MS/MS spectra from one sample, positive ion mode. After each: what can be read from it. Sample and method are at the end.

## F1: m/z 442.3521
60.0812|14% C3H10N+,
69.0701|6% C5H9+,
81.0699|5% C6H9+,
83.0856|6% C6H11+,
85.0285|100% C4H5O2+,
95.0855|7% C7H11+,
97.1011|5% C7H13+,
144.1018|5% C7H14NO2+,
442.3522|52% precursor
Assignment: [M+H]+ of CAR 18:1;O, C25H47NO5 (rule-based lipid annotation). tR 318 s.

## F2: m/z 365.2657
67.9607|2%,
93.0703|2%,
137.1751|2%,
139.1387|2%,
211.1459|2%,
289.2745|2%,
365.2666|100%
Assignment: No annotation. tR 319 s.

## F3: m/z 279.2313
55.0547|9% C4H7+,
67.0546|64% C5H7+,
69.0702|25% C5H9+,
79.0544|17% C6H7+,
81.0700|98% C6H9+ (loss of C12H22O2),
83.0856|16% C6H11+ (loss of C12H20O2),
93.0699|29% C7H9+ (loss of C11H22O2),
95.0855|100% C7H11+ (loss of C11H20O2),
97.0648|9% C6H9O+ (loss of C12H22O),
97.1011|11% C7H13+ (loss of C11H18O2),
105.0699|9% C8H9+ (loss of C10H22O2),
107.0855|26% C8H11+ (loss of C10H20O2),
109.1012|59% C8H13+ (loss of C10H18O2),
119.0855|13% C9H11+ (loss of C9H20O2),
121.1011|31% C9H13+ (loss of C9H18O2),
123.1167|30% C9H15+ (loss of C9H16O2),
131.0854|9% C10H11+ (loss of C8H20O2),
133.1011|14% C10H13+ (loss of C8H18O2),
135.1167|27% C10H15+ (loss of C8H16O2),
137.1324|13% C10H17+ (loss of C8H14O2),
145.1012|10% C11H13+ (loss of C7H18O2),
147.1168|16% C11H15+ (loss of C7H16O2),
149.1325|12% C11H17+ (loss of C7H14O2),
161.1324|14% C12H17+ (loss of C6H14O2),
173.1323|9%,
243.2106|11% C18H27+ (loss of 2 H2O),
261.2210|33% C18H29O+ (loss of H2O),
279.2315|93% precursor
Assignment: Composition C18H31O2+; not identified further. Class: Fatty Acyls. tR 319 s.

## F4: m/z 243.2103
67.0545|5% C5H7+ (loss of C13H20),
69.0701|3% C5H9+ (loss of C13H18),
79.0544|3% C6H7+ (loss of C12H20),
81.0700|8% C6H9+ (loss of C12H18),
91.0542|5% C7H7+ (loss of C11H20),
93.0699|5% C7H9+ (loss of C11H18),
95.0855|10% C7H11+ (loss of C11H16),
105.0697|7% C8H9+ (loss of C10H18),
107.0855|5% C8H11+ (loss of C10H16),
109.1011|8% C8H13+ (loss of C10H14),
117.0700|4% C9H9+ (loss of C9H18),
119.0853|7% C9H11+ (loss of C9H16),
121.1010|13% C9H13+ (loss of C9H14),
123.1168|3% C9H15+ (loss of C9H12),
131.0854|10% C10H11+ (loss of C8H16),
133.1011|12% C10H13+ (loss of C8H14),
135.1166|10% C10H15+ (loss of C8H12),
145.1010|11% C11H13+ (loss of C7H14),
147.1168|21% C11H15+ (loss of C7H12),
149.1325|6% C11H17+ (loss of C7H10),
159.1167|10% C12H15+ (loss of C6H12),
161.1324|19% C12H17+ (loss of C6H10),
173.1324|12% C13H17+ (loss of C5H10),
175.1481|5% C13H19+ (loss of C5H8),
187.1478|11% C14H19+ (loss of C4H8),
201.1630|5% C15H21+ (loss of C3H6),
215.1787|2% C16H23+ (loss of C2H4),
243.2106|100% precursor
Assignment: Composition C18H27+; not identified further. tR 319 s.

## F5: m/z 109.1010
55.0547|8% C4H7+ (loss of C4H6),
67.0546|100% C5H7+ (loss of C3H6),
79.0544|5% C6H7+ (loss of C2H6),
81.0700|26% C6H9+ (loss of C2H4),
87.0041|12%,
109.1012|71% precursor
Assignment: Composition C8H13+; not identified further. May be an in-source fragment of F3. tR 319 s.

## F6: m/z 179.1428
56.9654|4%,
67.0545|31% C5H7+ (loss of C7H12O),
69.0702|12% C5H9+ (loss of C7H10O),
72.9372|5%,
79.0545|20% C6H7+ (loss of C6H12O),
81.0701|46% C6H9+ (loss of C6H10O),
83.0857|7% C6H11+ (loss of C6H8O),
90.9477|4%,
91.0543|21% C7H7+ (loss of C5H12O),
93.0697|23% C7H9+ (loss of C5H10O),
95.0490|4% C6H7O+ (loss of C6H12),
95.0854|44% C7H11+ (loss of C5H8O),
97.0647|4% C6H9O+ (loss of C6H10),
99.0799|4% C6H11O+ (loss of C6H8),
105.0699|27% C8H9+ (loss of C4H10O),
107.0858|6% C8H11+ (loss of C4H8O),
109.1010|16% C8H13+ (loss of C4H6O),
119.0855|40% C9H11+ (loss of C3H8O),
121.1009|12% C9H13+ (loss of C3H6O),
133.1013|38% C10H13+ (loss of C2H6O),
135.1170|7% C10H15+ (loss of C2H4O),
138.9590|6%,
151.1114|4% C10H15O+ (loss of C2H4),
155.9746|7%,
156.9694|24%,
161.0963|6%,
161.1325|52% C12H17+ (loss of H2O),
179.1428|100% precursor
Assignment: Composition C12H19O+; not identified further. tR 321 s.

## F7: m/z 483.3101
81.0700|15% C6H9+,
95.0853|30% C7H11+,
107.0856|18% C8H11+,
109.1012|14% C8H13+,
119.0854|26% C9H11+,
121.1008|19% C9H13+,
133.1015|20% C10H13+,
145.1013|22% C11H13+,
147.1173|19% C11H15+,
157.1014|21% C12H13+,
159.1168|100% C12H15+,
161.1327|35% C12H17+,
171.1172|12% C13H15+,
173.1327|26% C13H17+,
175.1481|35% C13H19+,
183.1169|17% C14H15+,
185.1324|56% C14H17+,
187.1480|33% C14H19+,
189.1279|16% C13H17O+,
199.1477|24% C15H19+,
201.1632|13% C15H21+,
203.1428|31% C14H19O+,
217.1583|16% C15H21O+,
231.1378|27% C15H19O2+,
233.1537|27% C15H21O2+,
419.2946|12% C29H39O2+ (loss of CH2O2 + H2O),
437.3029|14% C29H41O3+ (loss of CH2O2),
483.3102|26% precursor
Assignment: Composition C30H43O5+; not identified further. tR 321 s.

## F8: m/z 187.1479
81.0700|4% C6H9+ (loss of C8H10),
105.0697|3% C8H9+ (loss of C6H10),
117.0697|4% C9H9+ (loss of C5H10),
119.0854|6% C9H11+ (loss of C5H8),
131.0856|14% C10H11+ (loss of C4H8),
145.1013|52% C11H13+ (loss of C3H6),
158.1092|3%,
159.1169|22% C12H15+ (loss of C2H4),
172.1248|7% C13H16+•,
187.1481|100% precursor
Assignment: Composition C14H19+; not identified further. May be an in-source fragment of F7. tR 321 s.

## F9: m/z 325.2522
81.0699|5% C6H9+,
93.0698|6% C7H9+,
95.0855|13% C7H11+,
105.0699|7% C8H9+,
107.0855|17% C8H11+,
109.1011|11% C8H13+,
119.0855|10% C9H11+,
121.1010|9% C9H13+,
123.0805|8% C8H11O+,
133.1011|7% C10H13+ (loss of C13H20O),
145.1013|10% C11H13+ (loss of C12H20O),
147.1168|10% C11H15+ (loss of C12H18O),
149.1324|7% C11H17+ (loss of C12H16O),
159.1169|10% C12H15+ (loss of C11H18O),
161.1327|9% C12H17+ (loss of C11H16O),
173.1323|4% C13H17+ (loss of C10H16O),
199.1482|4% C15H19+ (loss of C8H14O),
201.1631|5% C15H21+ (loss of C8H12O),
213.1637|7% C16H21+ (loss of C7H12O),
215.1441|5%,
215.1795|92% C16H23+ (loss of C7H10O),
216.1826|7%,
229.1582|5% C16H21O+ (loss of C7H12),
307.2412|8% C23H31+ (loss of H2O),
325.2524|100% precursor
Assignment: Composition C23H33O+; not identified further. tR 323 s.

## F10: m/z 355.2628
81.0700|8% C6H9+,
93.0698|5% C7H9+,
95.0854|8% C7H11+,
105.0698|5% C8H9+,
107.0854|8% C8H11+,
109.1011|7% C8H13+,
119.0855|5% C9H11+,
121.1011|7% C9H13+,
133.1011|6% C10H13+,
135.1166|5% C10H15+,
145.1011|73% C11H13+,
147.1167|11% C11H15+,
149.1325|31% C11H17+,
159.1167|9% C12H15+ (loss of C12H20O2),
161.1323|7% C12H17+ (loss of C12H18O2),
163.1480|6% C12H19+ (loss of C12H16O2),
185.1324|4% C14H17+ (loss of C10H18O2),
199.1479|12% C15H19+ (loss of C9H16O2),
201.1636|7% C15H21+ (loss of C9H14O2),
213.1637|9% C16H21+ (loss of C8H14O2),
215.1794|7% C16H23+ (loss of C8H12O2),
227.1793|6% C17H23+ (loss of C7H12O2),
245.1534|6% C16H21O2+ (loss of C8H14),
259.1689|5% C17H23O2+ (loss of C7H12),
309.2571|100% C23H33+ (loss of CH2O2),
310.2605|9%,
337.2524|11% C24H33O+ (loss of H2O),
355.2631|70% precursor
Assignment: Composition C24H35O2+; not identified further. Class: Steroids and steroid derivatives. Possibly formed in the source. tR 324 s.

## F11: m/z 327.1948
95.0856|4% C7H11+,
107.0855|6% C8H11+,
147.1171|6% C11H15+ (loss of C10H12O3),
149.1328|4% C11H17+ (loss of C10H10O3),
157.1012|8% C12H13+ (loss of C9H14O3),
159.0805|100% C11H11O+ (loss of C10H16O2),
161.1326|8% C12H17+ (loss of C9H10O3),
185.0961|33% C13H13O+ (loss of C8H14O2),
201.1638|10% C15H21+ (loss of C6H6O3),
211.1116|6% C15H15O+ (loss of C6H12O2),
215.1796|12% C16H23+ (loss of C5H4O3),
252.1507|13% C18H20O+•,
267.1742|19% C19H23O+ (loss of C2H4O2),
309.2574|19%,
327.1955|68% precursor
Assignment: Composition C21H27O3+; not identified further. tR 324 s.
Chance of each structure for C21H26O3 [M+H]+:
- COC(=O)C1(C)CCCC2(C)c3ccc(C=CC=O)cc3CCC12 (0.07)
- C=C(C)c1ccc2c(c1)C(=O)CC1C(C)(C(=O)OC)CCCC21C (in silico) (0.06)
- none of these (0.87)

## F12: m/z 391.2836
81.0701|8% C6H9+,
93.0698|6% C7H9+,
95.0858|10% C7H11+,
107.0855|10% C8H11+,
109.1010|9% C8H13+,
119.0856|8% C9H11+,
133.1011|8% C10H13+,
135.1170|6% C10H15+,
145.1012|59% C11H13+,
147.1168|13% C11H15+,
149.1326|21% C11H17+,
159.1167|9% C12H15+,
161.1326|8% C12H17+,
163.1480|7% C12H19+,
185.1321|7% C14H17+,
187.1481|6% C14H19+,
199.1481|15% C15H19+ (loss of C9H20O4),
201.1631|11% C15H21+ (loss of C9H18O4),
213.1639|12% C16H21+ (loss of C8H18O4),
215.1797|15% C16H23+ (loss of C8H16O4),
227.1790|10% C17H23+ (loss of C7H16O4),
309.2571|100% C23H33+ (loss of CH6O4),
310.2598|8%,
319.2438|9%,
337.2524|24% C24H33O+ (loss of 3 H2O),
355.2632|61% C24H35O2+ (loss of 2 H2O),
356.2665|6%,
373.2734|21% C24H37O3+ (loss of H2O)
Assignment: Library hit: 12-Ketolithocholic acid; C24H38O4; [M+H]+; CC(CCC(=O)O)C1CCC2C3CCC4CC(O)CCC4(C)C3CC(=O)C12C. (Lipids and lipid-like molecules > Steroids and steroid derivatives). tR 324 s.

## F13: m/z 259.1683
93.0699|7% C7H9+ (loss of C10H14O2),
95.0855|4% C7H11+ (loss of C10H12O2),
105.0700|10% C8H9+ (loss of C9H14O2),
107.0852|4% C8H11+ (loss of C9H12O2),
119.0852|11% C9H11+ (loss of C8H12O2),
121.1010|8% C9H13+ (loss of C8H10O2),
131.0856|8% C10H11+ (loss of C7H12O2),
133.1010|8% C10H13+ (loss of C7H10O2),
143.0861|6% C11H11+ (loss of C6H12O2),
145.1009|12% C11H13+ (loss of C6H10O2),
157.1008|14% C12H13+ (loss of C5H10O2),
159.1167|23% C12H15+ (loss of C5H8O2),
171.1165|16% C13H15+ (loss of C4H8O2),
173.1325|7% C13H17+ (loss of C4H6O2),
185.1324|10% C14H17+ (loss of C3H6O2),
199.1493|13%,
213.1637|100% C16H21+ (loss of CH2O2),
224.1246|18%,
241.1587|9% C17H21O+ (loss of H2O),
241.1953|10%,
259.1693|57% precursor
Assignment: Composition C17H23O2+; not identified further. tR 325 s.

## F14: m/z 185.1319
55.0547|2% C4H7+ (loss of C10H10),
56.9653|1%,
61.0845|2%,
83.0855|1% C6H11+ (loss of C8H6),
84.9596|2%,
91.0542|2% C7H7+ (loss of C7H10),
93.0698|3% C7H9+ (loss of C7H8),
107.0855|2% C8H11+ (loss of C6H6),
118.0841|2%,
121.1008|3% C9H13+ (loss of C5H4),
129.0699|9% C10H9+ (loss of C4H8),
142.0776|4% C11H10+•,
143.0855|20% C11H11+ (loss of C3H6),
156.0928|3% C12H12+•,
157.1014|21% C12H13+ (loss of C2H4),
170.1091|10% C13H14+•,
185.1324|100% precursor
Assignment: Composition C14H17+; not identified further. tR 325 s.

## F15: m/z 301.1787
81.0699|4% C6H9+,
95.0854|9% C7H11+,
109.1012|50% C8H13+ (loss of C11H12O3),
117.0701|4% C9H9+ (loss of C10H16O3),
119.0857|3% C9H11+ (loss of C10H14O3),
131.0855|58% C10H11+ (loss of C9H14O3),
133.0648|9% C9H9O+ (loss of C10H16O2),
133.1013|3% C10H13+ (loss of C9H12O3),
143.0855|12% C11H11+ (loss of C8H14O3),
147.0806|5% C10H11O+ (loss of C9H14O2),
159.0804|4% C11H11O+ (loss of C8H14O2),
173.0959|6% C12H13O+ (loss of C7H12O2),
211.1483|6% C16H19+ (loss of C3H6O3),
255.1740|48% C18H23O+ (loss of CH2O2),
255.2093|3%,
256.1754|3%,
301.1798|100% precursor
Assignment: Composition C19H25O3+; not identified further. Class: Prenol lipids. tR 325 s.

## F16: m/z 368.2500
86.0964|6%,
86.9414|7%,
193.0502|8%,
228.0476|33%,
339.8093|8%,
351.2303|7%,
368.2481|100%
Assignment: Unassigned. tR 327 s.

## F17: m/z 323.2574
57.0703|13% C4H9+,
69.0703|31% C5H9+,
81.0701|41% C6H9+,
83.0856|49% C6H11+,
93.0699|35% C7H9+,
95.0854|94% C7H11+,
107.0854|34% C8H11+,
109.1012|41% C8H13+,
111.0803|11% C7H11O+,
119.0855|25% C9H11+,
121.1011|34% C9H13+,
123.1166|23% C9H15+,
125.0602|12%,
133.1018|12% C10H13+ (loss of C10H22O3),
135.1167|11% C10H15+ (loss of C10H20O3),
137.0959|90% C9H13O+ (loss of C11H22O2),
147.1165|11% C11H15+ (loss of C9H20O3),
149.1327|34% C11H17+ (loss of C9H18O3),
161.0957|14% C11H13O+ (loss of C9H22O2),
165.0908|67% C10H13O2+ (loss of C10H22O),
167.1431|13% C11H19O+ (loss of C9H16O2),
175.1121|13% C12H15O+ (loss of C8H20O2),
177.1632|12% C13H21+ (loss of C7H14O3),
193.1220|34% C12H17O2+ (loss of C8H18O),
245.2268|12% C18H29+ (loss of C2H6O3),
269.2265|13%,
305.2476|47% C20H33O2+ (loss of H2O),
323.2580|100% precursor
Assignment: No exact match. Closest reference: FA 20:4 ([M+H]+ 305.2475), shifted by +18.0106 (+H2O). Ion formula C20H35O3+. Reads as water added: a hydrated form, or a less dehydrated ion of the same compound. The formula is firmer than the structure. tR 329 s.

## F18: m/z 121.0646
53.0390|7% C4H5+ (loss of C4H4O),
62.9294|8%,
67.0545|10% C5H7+ (loss of C3H2O),
70.9420|13%,
79.0544|36% C6H7+ (loss of C2H2O),
88.9525|3%,
91.0543|24% C7H7+ (loss of CH2O),
91.9117|3%,
93.0698|68% C7H9+ (loss of CO),
103.0538|3% C8H7+ (loss of H2O),
105.0698|22%,
121.0648|100% precursor
Assignment: Composition C8H9O+; not identified further. Possibly formed in the source. tR 332 s.

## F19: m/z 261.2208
67.0545|10% C5H7+ (loss of C13H22O),
71.0858|7% C5H11+ (loss of C13H18O),
75.9135|4%,
79.0544|9% C6H7+ (loss of C12H22O),
81.0701|10% C6H9+ (loss of C12H20O),
83.0855|6% C6H11+ (loss of C12H18O),
91.0539|6% C7H7+ (loss of C11H22O),
93.0699|18% C7H9+ (loss of C11H20O),
95.0856|18% C7H11+ (loss of C11H18O),
99.0803|6% C6H11O+ (loss of C12H18),
105.0700|7% C8H9+ (loss of C10H20O),
107.0856|17% C8H11+ (loss of C10H18O),
109.1012|4% C8H13+ (loss of C10H16O),
113.0962|7% C7H13O+ (loss of C11H16),
119.0858|6% C9H11+ (loss of C9H18O),
121.1012|20% C9H13+ (loss of C9H16O),
131.0852|6% C10H11+ (loss of C8H18O),
133.1014|19% C10H13+ (loss of C8H16O),
135.1166|6% C10H15+ (loss of C8H14O),
145.1020|6% C11H13+ (loss of C7H16O),
147.1171|24% C11H15+ (loss of C7H14O),
149.1330|10% C11H17+ (loss of C7H12O),
159.1167|6% C12H15+ (loss of C6H14O),
161.1327|5% C12H17+ (loss of C6H12O),
173.1326|10% C13H17+ (loss of C5H12O),
187.1483|8% C14H19+ (loss of C4H10O),
243.2105|29% C18H27+ (loss of H2O),
261.2211|100% precursor
Assignment: Composition C18H29O+; not identified further. tR 333 s.

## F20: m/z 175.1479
56.0858|2%,
63.0342|3%,
69.0700|4% C5H9+ (loss of C8H10),
69.9881|2%,
81.0701|11% C6H9+ (loss of C7H10),
91.0542|15% C7H7+ (loss of C6H12),
92.9004|4%,
93.0699|4% C7H9+ (loss of C6H10),
95.0855|12% C7H11+ (loss of C6H8),
105.0702|20% C8H9+ (loss of C5H10),
107.0858|6% C8H11+ (loss of C5H8),
119.0855|47% C9H11+ (loss of C4H8),
133.1013|36% C10H13+ (loss of C3H6),
147.0807|3%,
147.1168|14% C11H15+ (loss of C2H4),
151.9382|19%,
157.1013|3%,
158.0727|3%,
175.1481|100% precursor
Assignment: Composition C13H19+; not identified further. tR 335 s.

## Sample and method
Sample origin: Mus musculus
Instrument: Q Exactive
Preparation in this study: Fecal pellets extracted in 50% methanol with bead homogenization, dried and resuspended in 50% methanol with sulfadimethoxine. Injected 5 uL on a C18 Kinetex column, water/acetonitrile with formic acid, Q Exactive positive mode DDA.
This injection: setting: chronic disruption of rhythms; strain: C57BL/6N; latitude and longitude as deposited: 40.10 N, 107.25 W; time: day 48; treatment: vehicle (borate-buffered saline); social defeat: SD; method: C18 reverse phase, positive mode, Q Exactive; material: feces
Project: ONR Primary - Stool
Accession: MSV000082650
